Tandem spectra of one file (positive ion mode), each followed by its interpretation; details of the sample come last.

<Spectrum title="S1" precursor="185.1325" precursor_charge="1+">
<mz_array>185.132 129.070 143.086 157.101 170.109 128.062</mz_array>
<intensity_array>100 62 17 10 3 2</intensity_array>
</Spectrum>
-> Composition C14H17+; not identified further. Confidence 1.00. RT 4.5 min.
Peak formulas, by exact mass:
m/z 129.070 C10H9+ loss of C4H8
m/z 143.086 C11H11+ loss of C3H6
m/z 157.101 C12H13+ loss of C2H4
m/z 185.132 C14H17+ (precursor)

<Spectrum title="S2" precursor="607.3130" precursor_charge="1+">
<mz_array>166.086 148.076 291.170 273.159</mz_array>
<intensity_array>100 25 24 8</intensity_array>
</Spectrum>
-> Composition C33H43N4O7+; not identified further. Class: Tetrapyrroles and derivatives. Confidence 0.97. RT 4.5 min.
Peak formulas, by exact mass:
m/z 148.076 C9H10NO+
m/z 166.086 C9H12NO2+
m/z 273.159 C16H21N2O2+
m/z 291.170 C16H23N2O3+

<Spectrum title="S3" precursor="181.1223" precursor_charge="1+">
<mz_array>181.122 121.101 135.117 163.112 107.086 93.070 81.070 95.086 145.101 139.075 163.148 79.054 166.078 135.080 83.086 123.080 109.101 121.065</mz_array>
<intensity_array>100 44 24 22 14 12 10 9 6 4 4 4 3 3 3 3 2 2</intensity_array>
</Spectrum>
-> Dihydroactinidiolide, C11H16O2, [M+H]+, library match (level 2). SMILES CC1(C)CCCC2(C)OC(=O)C=C12. RT 4.5 min.
Peak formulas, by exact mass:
m/z 79.054 C6H7+
m/z 81.070 C6H9+
m/z 83.086 C6H11+ loss of C5H6O2
m/z 93.070 C7H9+ loss of C4H8O2
m/z 95.086 C7H11+ loss of C4H6O2
m/z 107.086 C8H11+ loss of C3H6O2
m/z 109.101 C8H13+ loss of C3H4O2
m/z 121.065 C8H9O+ loss of C3H8O
m/z 123.080 C8H11O+ loss of C3H6O
m/z 139.075 C8H11O2+ loss of C3H6
m/z 163.112 C11H15O+ loss of H2O
m/z 181.122 C11H17O2+ (precursor)

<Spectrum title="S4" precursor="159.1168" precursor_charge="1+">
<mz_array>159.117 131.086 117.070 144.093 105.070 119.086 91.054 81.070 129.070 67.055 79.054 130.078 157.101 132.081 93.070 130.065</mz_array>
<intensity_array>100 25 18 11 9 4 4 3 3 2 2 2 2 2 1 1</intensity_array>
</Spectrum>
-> Composition C12H15+; not identified further. Confidence 1.00. RT 4.4 min.
Peak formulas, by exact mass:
m/z 67.055 C5H7+ loss of C7H8
m/z 79.054 C6H7+ loss of C6H8
m/z 81.070 C6H9+ loss of C6H6
m/z 91.054 C7H7+ loss of C5H8
m/z 93.070 C7H9+ loss of C5H6
m/z 105.070 C8H9+ loss of C4H6
m/z 117.070 C9H9+ loss of C3H6
m/z 119.086 C9H11+ loss of C3H4
m/z 129.070 C10H9+ loss of C2H6
m/z 131.086 C10H11+ loss of C2H4
m/z 144.093 C11H12+•
m/z 159.117 C12H15+ (precursor)

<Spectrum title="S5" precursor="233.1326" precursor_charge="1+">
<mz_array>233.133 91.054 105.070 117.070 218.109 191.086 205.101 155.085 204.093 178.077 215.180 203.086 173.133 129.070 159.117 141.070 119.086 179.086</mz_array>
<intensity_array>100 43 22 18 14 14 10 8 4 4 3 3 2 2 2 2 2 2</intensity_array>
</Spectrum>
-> Composition C18H17+; not identified further. Confidence 1.00. RT 4.4 min.
Peak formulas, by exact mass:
m/z 91.054 C7H7+
m/z 105.070 C8H9+
m/z 117.070 C9H9+
m/z 119.086 C9H11+
m/z 129.070 C10H9+
m/z 141.070 C11H9+ loss of C7H8
m/z 155.085 C12H11+ loss of C6H6
m/z 179.086 C14H11+ loss of C4H6
m/z 191.086 C15H11+ loss of C3H6
m/z 203.086 C16H11+ loss of C2H6
m/z 205.101 C16H13+ loss of C2H4
m/z 218.109 C17H14+•
m/z 233.133 C18H17+ (precursor)

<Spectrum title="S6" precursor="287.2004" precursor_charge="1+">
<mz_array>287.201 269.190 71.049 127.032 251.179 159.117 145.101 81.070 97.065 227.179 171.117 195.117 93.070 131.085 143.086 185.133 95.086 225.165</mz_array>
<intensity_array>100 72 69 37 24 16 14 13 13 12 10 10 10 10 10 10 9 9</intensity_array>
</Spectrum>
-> Composition C19H27O2+; not identified further. Confidence 0.99. RT 4.4 min.
Peak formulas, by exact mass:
m/z 71.049 C4H7O+
m/z 81.070 C6H9+
m/z 93.070 C7H9+
m/z 95.086 C7H11+
m/z 97.065 C6H9O+
m/z 131.085 C10H11+
m/z 143.086 C11H11+
m/z 159.117 C12H15+
m/z 171.117 C13H15+
m/z 185.133 C14H17+
m/z 225.165 C17H21+ loss of C2H6O2
m/z 227.179 C17H23+ loss of C2H4O2
m/z 251.179 C19H23+ loss of 2 H2O
m/z 269.190 C19H25O+ loss of H2O
m/z 287.201 C19H27O2+ (precursor)
Chance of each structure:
CC12CCC(=O)CC1CCC1=C2CCC2(C)C(=O)CCC12 as [M+H]+, p=8%
CC12CCC3C(CC=C4CCCC(=O)C43C)C1CCC2=O as [M+H]+, p=7%
7a hydroxy dhea, CC12CCC3C(C(O)C=C4CC(O)CCC43C)C1CCC2=O as [M+H-H2O]+, p=5%
CC12CCC3C(CCC45CC(=O)CCC34C5)C1CCC2=O as [M+H]+, p=3%
other, p=77%

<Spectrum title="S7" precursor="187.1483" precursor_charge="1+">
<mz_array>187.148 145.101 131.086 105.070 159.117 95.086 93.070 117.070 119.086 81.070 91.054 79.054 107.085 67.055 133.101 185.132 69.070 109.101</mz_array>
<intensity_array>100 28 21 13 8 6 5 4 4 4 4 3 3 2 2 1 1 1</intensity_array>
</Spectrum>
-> Composition C14H19+; not identified further. May be an in-source fragment. Confidence 0.99. RT 4.3 min.
Peak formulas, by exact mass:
m/z 67.055 C5H7+
m/z 79.054 C6H7+
m/z 81.070 C6H9+
m/z 91.054 C7H7+ loss of C7H12
m/z 93.070 C7H9+ loss of C7H10
m/z 95.086 C7H11+ loss of C7H8
m/z 105.070 C8H9+ loss of C6H10
m/z 107.085 C8H11+ loss of C6H8
m/z 117.070 C9H9+ loss of C5H10
m/z 119.086 C9H11+ loss of C5H8
m/z 131.086 C10H11+ loss of C4H8
m/z 159.117 C12H15+ loss of C2H4
m/z 187.148 C14H19+ (precursor)

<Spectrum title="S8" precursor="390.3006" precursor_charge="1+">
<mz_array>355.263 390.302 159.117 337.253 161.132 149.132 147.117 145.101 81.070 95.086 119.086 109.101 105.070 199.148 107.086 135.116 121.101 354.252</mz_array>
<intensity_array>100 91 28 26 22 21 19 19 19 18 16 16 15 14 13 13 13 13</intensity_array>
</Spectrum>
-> Composition C24H40NO3+; not identified further. Class: Steroids and steroid derivatives. Confidence 0.99. RT 4.1 min.
Peak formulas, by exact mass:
m/z 81.070 C6H9+
m/z 95.086 C7H11+
m/z 105.070 C8H9+
m/z 107.086 C8H11+
m/z 109.101 C8H13+
m/z 119.086 C9H11+
m/z 149.132 C11H17+
m/z 159.117 C12H15+
m/z 161.132 C12H17+
m/z 199.148 C15H19+
m/z 337.253 C24H33O+ loss of 2 H2O + NH3
m/z 355.263 C24H35O2+ loss of H2O + NH3
m/z 390.302 C24H40NO3+ (precursor)

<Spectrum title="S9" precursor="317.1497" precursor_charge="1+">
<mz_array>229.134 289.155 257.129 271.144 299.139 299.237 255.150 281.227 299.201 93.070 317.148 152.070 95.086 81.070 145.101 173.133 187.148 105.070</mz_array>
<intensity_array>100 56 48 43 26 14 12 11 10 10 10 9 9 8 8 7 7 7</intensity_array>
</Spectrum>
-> Likely formula C17H20N2O4 ([M+H]+, ion C17H21N2O4+). Class: Tetrapyrroles and derivatives. Confidence 0.81. RT 4.3 min.
Peak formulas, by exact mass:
m/z 81.070 C6H9+
m/z 93.070 C7H9+
m/z 95.086 C7H11+
m/z 105.070 C8H9+
m/z 152.070 C8H10NO2+
m/z 173.133 C13H17+
m/z 187.148 C14H19+
m/z 229.134 C14H17N2O+ loss of C3H4O3
m/z 255.150 C16H19N2O+ loss of CH2O3
m/z 257.129 C15H17N2O2+ loss of C2H4O2
m/z 271.144 C16H19N2O2+ loss of CH2O2
m/z 289.155 C16H21N2O3+ loss of CO
m/z 299.139 C17H19N2O3+ loss of H2O
m/z 317.148 C17H21N2O4+ (precursor)
Chance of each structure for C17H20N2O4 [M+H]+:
CCC1=C(C)C(=O)NC1=Cc1[nH]c(C=O)c(CCC(=O)O)c1C (in silico), p=11%
CCC1=C(C)C(=Cc2[nH]c(C=O)c(CCC(=O)O)c2C)NC1=O (in silico), p=5%
other, p=84%

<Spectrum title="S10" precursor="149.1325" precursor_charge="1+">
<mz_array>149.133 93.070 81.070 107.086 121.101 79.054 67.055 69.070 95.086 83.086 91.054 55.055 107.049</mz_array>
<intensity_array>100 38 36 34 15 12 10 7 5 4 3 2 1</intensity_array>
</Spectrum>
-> Composition C11H17+; not identified further. Confidence 1.00. RT 4.5 min.
Peak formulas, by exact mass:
m/z 55.055 C4H7+ loss of C7H10
m/z 67.055 C5H7+ loss of C6H10
m/z 69.070 C5H9+ loss of C6H8
m/z 79.054 C6H7+ loss of C5H10
m/z 81.070 C6H9+ loss of C5H8
m/z 83.086 C6H11+ loss of C5H6
m/z 91.054 C7H7+ loss of C4H10
m/z 93.070 C7H9+ loss of C4H8
m/z 95.086 C7H11+ loss of C4H6
m/z 107.086 C8H11+ loss of C3H6
m/z 149.133 C11H17+ (precursor)

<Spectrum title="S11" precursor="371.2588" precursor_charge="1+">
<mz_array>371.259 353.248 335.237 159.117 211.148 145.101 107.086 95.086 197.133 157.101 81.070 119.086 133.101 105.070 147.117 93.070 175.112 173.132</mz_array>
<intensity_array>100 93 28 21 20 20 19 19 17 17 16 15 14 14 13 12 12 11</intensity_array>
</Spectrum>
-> Composition C24H35O3+; not identified further. Class: Steroids and steroid derivatives. Confidence 1.00. RT 4.0 min.
Peak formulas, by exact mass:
m/z 81.070 C6H9+
m/z 93.070 C7H9+
m/z 95.086 C7H11+
m/z 105.070 C8H9+
m/z 107.086 C8H11+
m/z 119.086 C9H11+
m/z 157.101 C12H13+
m/z 159.117 C12H15+
m/z 173.132 C13H17+
m/z 175.112 C12H15O+
m/z 197.133 C15H17+
m/z 211.148 C16H19+
m/z 335.237 C24H31O+ loss of 2 H2O
m/z 353.248 C24H33O2+ loss of H2O
m/z 371.259 C24H35O3+ (precursor)

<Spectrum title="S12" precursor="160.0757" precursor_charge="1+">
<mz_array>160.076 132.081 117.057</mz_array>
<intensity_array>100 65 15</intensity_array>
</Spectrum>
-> Composition C10H10NO+; not identified further. Class: Indoles and derivatives. Confidence 1.00. RT 4.4 min.
Peak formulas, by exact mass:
m/z 117.057 C8H7N+•
m/z 132.081 C9H10N+ loss of CO
m/z 160.076 C10H10NO+ (precursor)

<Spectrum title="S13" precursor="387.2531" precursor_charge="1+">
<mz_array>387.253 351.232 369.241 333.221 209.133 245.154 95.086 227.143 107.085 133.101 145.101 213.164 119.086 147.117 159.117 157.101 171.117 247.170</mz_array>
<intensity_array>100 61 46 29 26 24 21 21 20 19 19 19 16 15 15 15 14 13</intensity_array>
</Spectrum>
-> Composition C24H35O4+; not identified further. Class: Steroids and steroid derivatives. Confidence 1.00. RT 4.1 min.
Peak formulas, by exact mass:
m/z 95.086 C7H11+
m/z 107.085 C8H11+
m/z 119.086 C9H11+
m/z 157.101 C12H13+
m/z 159.117 C12H15+
m/z 171.117 C13H15+
m/z 209.133 C16H17+
m/z 213.164 C16H21+
m/z 227.143 C16H19O+
m/z 245.154 C16H21O2+
m/z 247.170 C16H23O2+
m/z 333.221 C24H29O+ loss of 3 H2O
m/z 351.232 C24H31O2+ loss of 2 H2O
m/z 387.253 C24H35O4+ (precursor)

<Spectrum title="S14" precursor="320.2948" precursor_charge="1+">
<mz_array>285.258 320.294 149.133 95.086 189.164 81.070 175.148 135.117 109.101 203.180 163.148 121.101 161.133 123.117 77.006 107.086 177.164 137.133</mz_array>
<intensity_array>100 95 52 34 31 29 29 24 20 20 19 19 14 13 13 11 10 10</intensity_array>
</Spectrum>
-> Composition C21H38NO+; not identified further. Class: Steroids and steroid derivatives. Confidence 1.00. RT 4.4 min.
Peak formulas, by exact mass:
m/z 81.070 C6H9+
m/z 95.086 C7H11+
m/z 107.086 C8H11+
m/z 109.101 C8H13+
m/z 123.117 C9H15+
m/z 137.133 C10H17+
m/z 149.133 C11H17+
m/z 161.133 C12H17+
m/z 163.148 C12H19+
m/z 175.148 C13H19+
m/z 177.164 C13H21+
m/z 189.164 C14H21+
m/z 203.180 C15H23+
m/z 285.258 C21H33+ loss of H2O + NH3
m/z 320.294 C21H38NO+ (precursor)

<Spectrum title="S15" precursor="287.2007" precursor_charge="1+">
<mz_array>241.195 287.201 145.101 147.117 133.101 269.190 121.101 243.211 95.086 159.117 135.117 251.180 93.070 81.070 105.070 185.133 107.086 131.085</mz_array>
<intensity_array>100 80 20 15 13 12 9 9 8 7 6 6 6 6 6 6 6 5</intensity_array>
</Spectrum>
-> Composition C19H27O2+; not identified further. Confidence 1.00. RT 4.0 min.
Peak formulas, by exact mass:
m/z 81.070 C6H9+
m/z 93.070 C7H9+
m/z 95.086 C7H11+
m/z 105.070 C8H9+
m/z 107.086 C8H11+
m/z 131.085 C10H11+
m/z 159.117 C12H15+
m/z 185.133 C14H17+
m/z 241.195 C18H25+ loss of CH2O2
m/z 243.211 C18H27+ loss of CO2
m/z 251.180 C19H23+ loss of 2 H2O
m/z 269.190 C19H25O+ loss of H2O
m/z 287.201 C19H27O2+ (precursor)

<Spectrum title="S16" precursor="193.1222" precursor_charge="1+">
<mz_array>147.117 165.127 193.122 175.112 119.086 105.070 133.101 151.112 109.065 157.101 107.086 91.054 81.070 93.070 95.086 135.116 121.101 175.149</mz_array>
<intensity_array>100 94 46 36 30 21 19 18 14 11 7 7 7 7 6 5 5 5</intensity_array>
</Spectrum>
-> Composition C12H17O2+; not identified further. May be an in-source fragment. Confidence 1.00. RT 4.1 min.
Peak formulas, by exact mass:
m/z 81.070 C6H9+
m/z 91.054 C7H7+
m/z 93.070 C7H9+
m/z 95.086 C7H11+ loss of C5H6O2
m/z 105.070 C8H9+ loss of C4H8O2
m/z 107.086 C8H11+ loss of C4H6O2
m/z 109.065 C7H9O+ loss of C5H8O
m/z 119.086 C9H11+ loss of C3H6O2
m/z 151.112 C10H15O+ loss of C2H2O
m/z 157.101 C12H13+ loss of 2 H2O
m/z 165.127 C11H17O+ loss of CO
m/z 175.112 C12H15O+ loss of H2O
m/z 193.122 C12H17O2+ (precursor)

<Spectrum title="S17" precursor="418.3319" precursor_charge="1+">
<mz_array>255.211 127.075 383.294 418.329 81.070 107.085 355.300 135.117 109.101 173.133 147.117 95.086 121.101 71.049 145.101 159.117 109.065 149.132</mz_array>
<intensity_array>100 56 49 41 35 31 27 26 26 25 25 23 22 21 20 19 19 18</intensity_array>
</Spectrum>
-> Composition C26H44NO3+; not identified further. Class: Steroids and steroid derivatives. Confidence 1.00. RT 4.5 min.
Peak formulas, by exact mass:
m/z 71.049 C4H7O+
m/z 81.070 C6H9+
m/z 95.086 C7H11+
m/z 107.085 C8H11+
m/z 109.065 C7H9O+
m/z 109.101 C8H13+
m/z 127.075 C7H11O2+
m/z 149.132 C11H17+
m/z 159.117 C12H15+
m/z 173.133 C13H17+
m/z 255.211 C19H27+
m/z 355.300 C25H39O+ loss of CH5NO2
m/z 383.294 C26H39O2+ loss of H2O + NH3
m/z 418.329 C26H44NO3+ (precursor)

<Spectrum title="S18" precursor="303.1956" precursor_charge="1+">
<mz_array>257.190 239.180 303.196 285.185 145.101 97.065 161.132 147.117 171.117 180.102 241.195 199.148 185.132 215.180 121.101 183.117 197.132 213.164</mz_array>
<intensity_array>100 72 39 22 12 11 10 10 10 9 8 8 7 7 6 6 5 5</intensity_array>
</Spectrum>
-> Composition C19H27O3+; not identified further. Confidence 1.00. RT 4.1 min.
Peak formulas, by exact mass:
m/z 97.065 C6H9O+
m/z 161.132 C12H17+
m/z 171.117 C13H15+
m/z 183.117 C14H15+
m/z 185.132 C14H17+
m/z 197.132 C15H17+
m/z 199.148 C15H19+
m/z 213.164 C16H21+ loss of C3H6O3
m/z 215.180 C16H23+ loss of C3H4O3
m/z 239.180 C18H23+ loss of CH2O2 + H2O
m/z 241.195 C18H25+ loss of CH2O3
m/z 257.190 C18H25O+ loss of CH2O2
m/z 285.185 C19H25O2+ loss of H2O
m/z 303.196 C19H27O3+ (precursor)

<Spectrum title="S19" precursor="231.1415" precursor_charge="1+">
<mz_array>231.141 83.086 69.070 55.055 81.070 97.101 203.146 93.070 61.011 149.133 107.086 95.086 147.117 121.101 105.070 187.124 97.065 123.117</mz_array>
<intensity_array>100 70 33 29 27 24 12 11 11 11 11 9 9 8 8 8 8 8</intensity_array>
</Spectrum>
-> Composition C12H23O2S+; not identified further. Confidence 1.00. RT 4.0 min.
Peak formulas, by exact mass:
m/z 55.055 C4H7+
m/z 61.011 C2H5S+
m/z 69.070 C5H9+
m/z 81.070 C6H9+
m/z 83.086 C6H11+
m/z 93.070 C7H9+
m/z 95.086 C7H11+
m/z 97.065 C6H9O+
m/z 97.101 C7H13+
m/z 105.070 C8H9+
m/z 107.086 C8H11+
m/z 123.117 C9H15+
m/z 149.133 C11H17+ loss of CH6O2S
m/z 203.146 C11H23OS+ loss of CO
m/z 231.141 C12H23O2S+ (precursor)

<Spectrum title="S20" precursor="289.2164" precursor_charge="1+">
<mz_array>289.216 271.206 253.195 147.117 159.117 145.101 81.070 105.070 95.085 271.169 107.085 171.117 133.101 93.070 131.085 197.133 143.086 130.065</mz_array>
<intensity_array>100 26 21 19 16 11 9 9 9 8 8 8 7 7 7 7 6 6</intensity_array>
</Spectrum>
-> Composition C19H29O2+; not identified further. Class: Steroids and steroid derivatives. Confidence 1.00. RT 4.2 min.
Peak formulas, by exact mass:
m/z 81.070 C6H9+
m/z 93.070 C7H9+
m/z 95.085 C7H11+
m/z 105.070 C8H9+
m/z 107.085 C8H11+
m/z 131.085 C10H11+
m/z 143.086 C11H11+
m/z 159.117 C12H15+
m/z 171.117 C13H15+
m/z 253.195 C19H25+ loss of 2 H2O
m/z 271.206 C19H27O+ loss of H2O
m/z 289.216 C19H29O2+ (precursor)

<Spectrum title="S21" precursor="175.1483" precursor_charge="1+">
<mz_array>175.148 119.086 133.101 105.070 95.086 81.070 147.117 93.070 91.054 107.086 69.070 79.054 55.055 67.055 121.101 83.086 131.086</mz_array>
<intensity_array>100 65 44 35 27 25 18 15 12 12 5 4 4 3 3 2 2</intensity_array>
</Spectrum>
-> Composition C13H19+; not identified further. Confidence 1.00. RT 4.3 min.
Peak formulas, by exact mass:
m/z 55.055 C4H7+
m/z 67.055 C5H7+
m/z 69.070 C5H9+
m/z 79.054 C6H7+ loss of C7H12
m/z 81.070 C6H9+ loss of C7H10
m/z 91.054 C7H7+ loss of C6H12
m/z 93.070 C7H9+ loss of C6H10
m/z 95.086 C7H11+ loss of C6H8
m/z 105.070 C8H9+ loss of C5H10
m/z 107.086 C8H11+ loss of C5H8
m/z 119.086 C9H11+ loss of C4H8
m/z 175.148 C13H19+ (precursor)

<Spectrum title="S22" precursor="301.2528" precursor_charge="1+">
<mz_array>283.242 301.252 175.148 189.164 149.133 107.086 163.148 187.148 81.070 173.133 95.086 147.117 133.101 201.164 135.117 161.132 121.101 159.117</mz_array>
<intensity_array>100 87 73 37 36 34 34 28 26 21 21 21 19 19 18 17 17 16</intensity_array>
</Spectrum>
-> Composition C21H33O+; not identified further. Class: Steroids and steroid derivatives. Confidence 1.00. RT 4.3 min.
Peak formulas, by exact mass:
m/z 81.070 C6H9+
m/z 95.086 C7H11+
m/z 107.086 C8H11+
m/z 149.133 C11H17+
m/z 159.117 C12H15+
m/z 161.132 C12H17+
m/z 163.148 C12H19+
m/z 173.133 C13H17+
m/z 175.148 C13H19+
m/z 187.148 C14H19+
m/z 189.164 C14H21+
m/z 201.164 C15H21+
m/z 283.242 C21H31+ loss of H2O
m/z 301.252 C21H33O+ (precursor)

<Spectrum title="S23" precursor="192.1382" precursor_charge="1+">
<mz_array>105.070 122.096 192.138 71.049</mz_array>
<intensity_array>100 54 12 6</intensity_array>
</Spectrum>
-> Likely formula C12H17NO ([M+H]+, ion C12H18NO+). Confidence 0.97. RT 4.0 min.
Peak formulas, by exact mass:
m/z 71.049 C4H7O+
m/z 105.070 C8H9+ loss of C4H9NO
m/z 122.096 C8H12N+ loss of C4H6O
m/z 192.138 C12H18NO+ (precursor)
Chance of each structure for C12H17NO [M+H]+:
N-Phenethylisobutyramide, CC(C)C(=O)NCCc1ccccc1, p=30%
C4 0 N-Acyl 2-phenylethylamine, CCCC(=O)NCCc1ccccc1, p=17%
other, p=53%

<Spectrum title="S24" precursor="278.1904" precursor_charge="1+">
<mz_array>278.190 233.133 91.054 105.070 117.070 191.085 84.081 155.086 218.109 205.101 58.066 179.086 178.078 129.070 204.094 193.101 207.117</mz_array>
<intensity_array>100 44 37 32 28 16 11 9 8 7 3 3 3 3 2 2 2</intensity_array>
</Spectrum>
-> Level 2: Amitriptyline | C20H23N | [M+H]+ | CN(C)CCC=C1c2ccccc2CCc2ccccc21. Belongs to Benzenoids > Dibenzocycloheptenes. RT 4.4 min.
Peak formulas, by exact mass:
m/z 58.066 C3H8N+ dimethyliminium
m/z 84.081 C5H10N+
m/z 91.054 C7H7+ benzyl/tropylium
m/z 105.070 C8H9+
m/z 117.070 C9H9+
m/z 129.070 C10H9+
m/z 155.086 C12H11+
m/z 179.086 C14H11+ loss of C6H13N
m/z 191.085 C15H11+ loss of C5H13N
m/z 193.101 C15H13+ loss of C5H11N
m/z 205.101 C16H13+ (*C=C1c2ccccc2CCc2ccccc21)
m/z 207.117 C16H15+ (*C=C1c2ccccc2CCc2ccccc21)
m/z 218.109 C17H14+•
m/z 233.133 C18H17+ loss of C2H7N
m/z 278.190 C20H24N+ (precursor)

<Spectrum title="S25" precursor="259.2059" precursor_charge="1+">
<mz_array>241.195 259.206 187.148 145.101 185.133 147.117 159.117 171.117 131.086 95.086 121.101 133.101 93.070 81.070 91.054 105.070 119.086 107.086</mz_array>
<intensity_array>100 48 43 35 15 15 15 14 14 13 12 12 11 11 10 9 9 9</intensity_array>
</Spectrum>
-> Composition C18H27O+; not identified further. Confidence 1.00. RT 4.0 min.
Peak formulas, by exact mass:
m/z 81.070 C6H9+
m/z 91.054 C7H7+
m/z 93.070 C7H9+
m/z 95.086 C7H11+
m/z 105.070 C8H9+
m/z 107.086 C8H11+
m/z 119.086 C9H11+
m/z 131.086 C10H11+
m/z 159.117 C12H15+
m/z 171.117 C13H15+ loss of C5H12O
m/z 185.133 C14H17+ loss of C4H10O
m/z 187.148 C14H19+ loss of C4H8O
m/z 241.195 C18H25+ loss of H2O
m/z 259.206 C18H27O+ (precursor)

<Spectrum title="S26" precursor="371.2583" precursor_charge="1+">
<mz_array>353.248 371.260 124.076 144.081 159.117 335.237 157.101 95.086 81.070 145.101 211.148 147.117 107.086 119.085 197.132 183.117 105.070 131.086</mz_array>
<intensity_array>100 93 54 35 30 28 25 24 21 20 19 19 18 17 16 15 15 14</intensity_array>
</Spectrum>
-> Composition C24H35O3+; not identified further. Class: Steroids and steroid derivatives. Confidence 1.00. RT 4.5 min.
Peak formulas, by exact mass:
m/z 81.070 C6H9+
m/z 95.086 C7H11+
m/z 105.070 C8H9+
m/z 107.086 C8H11+
m/z 119.085 C9H11+
m/z 131.086 C10H11+
m/z 157.101 C12H13+
m/z 159.117 C12H15+
m/z 183.117 C14H15+
m/z 197.132 C15H17+
m/z 211.148 C16H19+
m/z 335.237 C24H31O+ loss of 2 H2O
m/z 353.248 C24H33O2+ loss of H2O
m/z 371.260 C24H35O3+ (precursor)

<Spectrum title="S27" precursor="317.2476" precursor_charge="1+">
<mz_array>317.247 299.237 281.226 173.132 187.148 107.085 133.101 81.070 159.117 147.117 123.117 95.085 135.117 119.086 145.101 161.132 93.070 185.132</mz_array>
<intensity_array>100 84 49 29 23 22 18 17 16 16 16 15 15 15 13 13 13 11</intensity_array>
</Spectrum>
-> Likely formula C21H32O2 ([M+H]+, ion C21H33O2+). Class: Steroids and steroid derivatives. Confidence 0.92. RT 4.4 min.
Peak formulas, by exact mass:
m/z 81.070 C6H9+
m/z 93.070 C7H9+
m/z 95.085 C7H11+
m/z 107.085 C8H11+
m/z 119.086 C9H11+
m/z 123.117 C9H15+
m/z 159.117 C12H15+
m/z 161.132 C12H17+
m/z 173.132 C13H17+
m/z 185.132 C14H17+
m/z 187.148 C14H19+
m/z 281.226 C21H29+ loss of 2 H2O
m/z 299.237 C21H31O+ loss of H2O
m/z 317.247 C21H33O2+ (precursor)
Chance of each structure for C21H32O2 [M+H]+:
5beta-pregnan-3,20-dione, CC(=O)C1CCC2C3CCC4CC(=O)CCC4(C)C3CCC12C, p=30%
CC(=O)C1CCC2(C)C(CCC3C4CCC(=O)C4(C)CCC32)C1, p=6%
CC12CCC(O)CC1=CCC1C2CCC2(C)C(CC=O)CCC12, p=5%
other, p=59%

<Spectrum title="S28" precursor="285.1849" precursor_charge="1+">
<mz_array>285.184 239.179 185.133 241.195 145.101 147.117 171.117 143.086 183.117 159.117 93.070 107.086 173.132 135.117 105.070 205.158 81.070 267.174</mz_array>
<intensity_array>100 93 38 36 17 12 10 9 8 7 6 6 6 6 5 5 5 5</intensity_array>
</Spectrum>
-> Composition C19H25O2+; not identified further. Confidence 0.99. RT 4.1 min.
Peak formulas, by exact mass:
m/z 81.070 C6H9+
m/z 93.070 C7H9+
m/z 105.070 C8H9+
m/z 107.086 C8H11+
m/z 143.086 C11H11+
m/z 159.117 C12H15+
m/z 171.117 C13H15+
m/z 173.132 C13H17+
m/z 183.117 C14H15+
m/z 185.133 C14H17+
m/z 205.158 C14H21O+ loss of C5H4O
m/z 239.179 C18H23+ loss of CH2O2
m/z 241.195 C18H25+ loss of CO2
m/z 267.174 C19H23O+ loss of H2O
m/z 285.184 C19H25O2+ (precursor)

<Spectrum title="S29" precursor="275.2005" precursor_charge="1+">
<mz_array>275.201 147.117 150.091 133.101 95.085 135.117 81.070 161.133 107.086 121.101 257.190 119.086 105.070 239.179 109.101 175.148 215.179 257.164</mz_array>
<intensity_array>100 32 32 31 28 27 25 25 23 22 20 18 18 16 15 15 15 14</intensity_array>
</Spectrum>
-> Composition C18H27O2+; not identified further. Confidence 1.00. RT 4.0 min.
Peak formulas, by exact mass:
m/z 81.070 C6H9+
m/z 95.085 C7H11+
m/z 105.070 C8H9+
m/z 107.086 C8H11+
m/z 109.101 C8H13+
m/z 119.086 C9H11+
m/z 161.133 C12H17+
m/z 175.148 C13H19+
m/z 215.179 C16H23+ loss of C2H4O2
m/z 239.179 C18H23+ loss of 2 H2O
m/z 257.190 C18H25O+ loss of H2O
m/z 275.201 C18H27O2+ (precursor)

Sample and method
Source given for the study: environmental samples
Acquired on: Q Exactive
Preparation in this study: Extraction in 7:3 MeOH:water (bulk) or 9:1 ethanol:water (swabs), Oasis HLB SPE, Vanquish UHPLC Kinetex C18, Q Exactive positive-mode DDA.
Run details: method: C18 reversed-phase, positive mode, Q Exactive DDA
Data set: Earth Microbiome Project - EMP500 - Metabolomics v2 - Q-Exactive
